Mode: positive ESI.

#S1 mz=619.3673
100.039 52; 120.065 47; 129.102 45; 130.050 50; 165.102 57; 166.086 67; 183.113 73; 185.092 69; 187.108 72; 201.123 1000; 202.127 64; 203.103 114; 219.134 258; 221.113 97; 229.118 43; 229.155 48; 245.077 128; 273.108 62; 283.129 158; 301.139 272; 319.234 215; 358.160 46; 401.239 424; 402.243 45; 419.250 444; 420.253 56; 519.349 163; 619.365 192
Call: C27H51N6O10+; most likely C27H50N6O10 as [M+H]+. No structure assigned. Class: Fatty Acyls. Eluted at 146 s.
Annotated peaks: 619.365: precursor; 519.349: C23H47N6O7+ (loss of C4H4O3); 419.250: C18H35N4O7+; 401.239: C18H33N4O6+; 358.160: C15H24N3O7+; 319.234: C14H31N4O4+; 301.139: C13H21N2O6+; 283.129: C13H19N2O5+; 273.108: C11H17N2O6+; 245.077: C9H13N2O6+; 229.155: C11H21N2O3+; 229.118: C10H17N2O4+; 221.113: C8H17N2O5+; 219.134: C9H19N2O4+; 203.103: C8H15N2O4+; 187.108: C8H15N2O3+; 185.092: C8H13N2O3+; 183.113: C9H15N2O2+; 166.086: C9H12NO2+; 165.102: C9H13N2O+; 130.050: C5H8NO3+; 129.102: C6H13N2O+; 120.065: C4H10NO3+; 100.039: C4H6NO2+
Possible structures for C27H50N6O10 [M+H]+ (probability): Desferrioxamine G1, NCCCCCN(O)C(=O)CCC(O)=NCCCCCN(O)C(=O)CCC(O)=NCCCCCN(O)C(=O)CCC(=O)O, p=0.30; something else, p=0.70

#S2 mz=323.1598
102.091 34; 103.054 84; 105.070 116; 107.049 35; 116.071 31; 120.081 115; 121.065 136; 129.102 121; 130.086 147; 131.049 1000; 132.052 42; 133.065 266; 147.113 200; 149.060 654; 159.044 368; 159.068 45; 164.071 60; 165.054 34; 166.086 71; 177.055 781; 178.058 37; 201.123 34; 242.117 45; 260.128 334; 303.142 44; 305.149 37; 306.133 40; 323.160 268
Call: C16H23N2O5+; most likely C16H22N2O5 as [M+H]+. No structure assigned. Eluted at 150 s.
Annotated peaks: 323.160: precursor; 260.128: C15H18NO3+ (loss of CH5NO2); 242.117: C15H16NO2+ (loss of CH7NO3); 177.055: C10H9O3+ (loss of C6H14N2O2); 166.086: C9H12NO2+ (loss of C7H11NO3); 164.071: C9H10NO2+ (loss of C7H13NO3); 159.044: C10H7O2+ (loss of C6H16N2O3); 149.060: C9H9O2+ (loss of C7H14N2O3); 147.113: C6H15N2O2+ (loss of C10H8O3); 133.065: C9H9O+ (loss of C7H14N2O4); 131.049: C9H7O+ (loss of C7H16N2O4); 130.086: C6H12NO2+ (loss of C10H11NO3); 129.102: C6H13N2O+ (loss of C10H10O4); 121.065: C8H9O+; 120.081: C8H10N+; 105.070: C8H9+; 103.054: C8H7+

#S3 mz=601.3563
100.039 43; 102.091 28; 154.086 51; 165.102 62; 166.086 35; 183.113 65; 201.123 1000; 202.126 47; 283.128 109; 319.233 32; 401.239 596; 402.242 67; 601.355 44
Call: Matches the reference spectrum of deferrioxamine E. Formula C27H48N6O9, ion [M+H]+, structure O=C1CCC(=O)N(O)CCCCCNC(=O)CCC(=O)N(O)CCCCCNC(=O)CCC(=O)N(O)CCCCCN1. Eluted at 153 s.
Annotated peaks: 601.355: precursor; 401.239: C18H33N4O6+; 319.233: C14H31N4O4+; 283.128: C13H19N2O5+; 183.113: C9H15N2O2+; 166.086: C9H12NO2+; 165.102: C9H13N2O+; 154.086: C8H12NO2+; 102.091: C5H12NO+; 100.039: C4H6NO2+

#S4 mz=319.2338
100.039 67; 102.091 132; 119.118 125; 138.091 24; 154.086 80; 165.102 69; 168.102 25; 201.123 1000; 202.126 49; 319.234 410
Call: C14H31N4O4+; most likely C14H30N4O4 as [M+H]+. No structure assigned. Eluted at 155 s.
Annotated peaks: 319.234: precursor; 165.102: C9H13N2O+ (loss of C5H18N2O3); 154.086: C8H12NO2+ (loss of C6H19N3O2); 119.118: C5H15N2O+; 102.091: C5H12NO+; 100.039: C4H6NO2+
Possible structures for C14H30N4O4 [M+H]+ (probability): NCCCCCN(O)C(=O)CCC(=O)NCCCCCNO (in silico), p=0.17; NCCCCCN(O)C(=O)CCC(=O)N(O)CCCCCN (in silico), p=0.04; something else, p=0.79

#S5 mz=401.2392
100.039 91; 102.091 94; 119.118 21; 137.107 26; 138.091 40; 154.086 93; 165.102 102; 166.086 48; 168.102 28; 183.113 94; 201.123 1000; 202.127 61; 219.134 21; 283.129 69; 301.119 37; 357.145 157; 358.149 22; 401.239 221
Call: C18H32N4O6, [M+H]+: Bisucaberin or an isomer (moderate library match). O=C1CCC(=O)N(O)CCCCCNC(=O)CCC(=O)N(O)CCCCCN1. Eluted at 142 s.
Annotated peaks: 401.239: precursor; 283.129: C13H19N2O5+ (loss of C5H14N2O); 219.134: C9H19N2O4+ (loss of C9H14N2O2); 183.113: C9H15N2O2+; 168.102: C9H14NO2+; 166.086: C9H12NO2+; 165.102: C9H13N2O+; 154.086: C8H12NO2+; 138.091: C8H12NO+; 137.107: C8H13N2+; 100.039: C4H6NO2+

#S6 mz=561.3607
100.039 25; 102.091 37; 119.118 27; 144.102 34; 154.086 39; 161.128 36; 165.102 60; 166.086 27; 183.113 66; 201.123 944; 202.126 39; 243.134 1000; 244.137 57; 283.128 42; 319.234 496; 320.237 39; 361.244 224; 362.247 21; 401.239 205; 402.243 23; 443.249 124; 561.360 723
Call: [M+H]+ of deferoxamine (C25H48N6O8); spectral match. CC(=O)N(O)CCCCCNC(=O)CCC(=O)N(O)CCCCCNC(=O)CCC(=O)N(O)CCCCCN. Eluted at 147 s.
Annotated peaks: 561.360: precursor; 443.249: C20H35N4O7+ (loss of C5H14N2O); 401.239: C18H33N4O6+ (loss of C7H16N2O2); 361.244: C16H33N4O5+; 319.234: C14H31N4O4+ from *N(O)CCCCCNC(=O)CCC(=O)N(O)CCCCCN; 283.128: C13H19N2O5+; 243.134: C11H19N2O4+ from *C(=O)CCC(=O)NCCCCCN(O)C(C)=O; 183.113: C9H15N2O2+; 166.086: C9H12NO2+; 165.102: C9H13N2O+; 154.086: C8H12NO2+; 144.102: C7H14NO2+ from *CCCCCN(O)C(C)=O; 119.118: C5H15N2O+ from *N(O)CCCCCN; 102.091: C5H12NO+; 100.039: C4H6NO2+

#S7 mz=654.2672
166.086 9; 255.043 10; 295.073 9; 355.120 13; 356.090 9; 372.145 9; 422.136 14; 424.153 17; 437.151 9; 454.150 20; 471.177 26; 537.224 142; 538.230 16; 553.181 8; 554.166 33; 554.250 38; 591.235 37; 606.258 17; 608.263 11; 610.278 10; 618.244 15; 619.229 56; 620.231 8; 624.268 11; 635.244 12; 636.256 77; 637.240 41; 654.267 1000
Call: Best formula C31H36FN7O8 as [M+H]+; not identified further. Eluted at 149 s.
Annotated peaks: 654.267: precursor; 637.240: C31H34FN6O8+ (loss of NH3); 636.256: C31H35FN7O7+ (loss of H2O); 619.229: C31H32FN6O7+ (loss of H2O + NH3); 618.244: C31H34N6O8+•; 610.278: C30H37FN7O6+ (loss of CO2); 608.263: C30H35FN7O6+ (loss of CH2O2); 591.235: C30H32FN6O6+ (loss of CH5NO2); 554.166: C26H25FN5O8+ (loss of C5H12N2); 437.151: C24H22FN2O5+; 355.120: C18H16FN4O3+; 295.073: C14H8FN6O+

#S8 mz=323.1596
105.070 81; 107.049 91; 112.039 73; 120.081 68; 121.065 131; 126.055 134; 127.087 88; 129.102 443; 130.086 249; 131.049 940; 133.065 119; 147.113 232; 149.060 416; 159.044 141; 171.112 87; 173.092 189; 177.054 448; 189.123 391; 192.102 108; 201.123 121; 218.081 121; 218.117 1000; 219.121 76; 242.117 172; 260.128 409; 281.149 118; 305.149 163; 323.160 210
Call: C16H23N2O5+; most likely C16H22N2O5 as [M+H]+. No structure assigned. Eluted at 156 s.
Annotated peaks: 323.160: precursor; 305.149: C16H21N2O4+ (loss of H2O); 281.149: C14H21N2O4+ (loss of C2H2O); 260.128: C15H18NO3+ (loss of CH5NO2); 242.117: C15H16NO2+ (loss of CH7NO3); 218.117: C13H16NO2+ (loss of C3H7NO3); 218.081: C12H12NO3+ (loss of C4H11NO2); 192.102: C11H14NO2+ (loss of C5H9NO3); 189.123: C8H17N2O3+ (loss of C8H6O2); 177.054: C10H9O3+ (loss of C6H14N2O2); 173.092: C7H13N2O3+ (loss of C9H10O2); 171.112: C8H15N2O2+ (loss of C8H8O3); 159.044: C10H7O2+ (loss of C6H16N2O3); 149.060: C9H9O2+ (loss of C7H14N2O3); 147.113: C6H15N2O2+ (loss of C10H8O3); 133.065: C9H9O+ (loss of C7H14N2O4); 131.049: C9H7O+ (loss of C7H16N2O4); 130.086: C6H12NO2+ (loss of C10H11NO3); 129.102: C6H13N2O+ (loss of C10H10O4); 127.087: C6H11N2O+ (loss of C10H12O4); 126.055: C6H8NO2+ (loss of C10H15NO3); 121.065: C8H9O+; 120.081: C8H10N+; 112.039: C5H6NO2+; 107.049: C7H7O+; 105.070: C8H9+

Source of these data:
Organism or sample type: Streptomyces sp.
Instrument: Q Exactive
Sample: extract: methanol; material: culture extract; method: C18 reversed phase, positive mode DDA, Q Exactive; medium: ISP-2 agar; time: 14 days
Data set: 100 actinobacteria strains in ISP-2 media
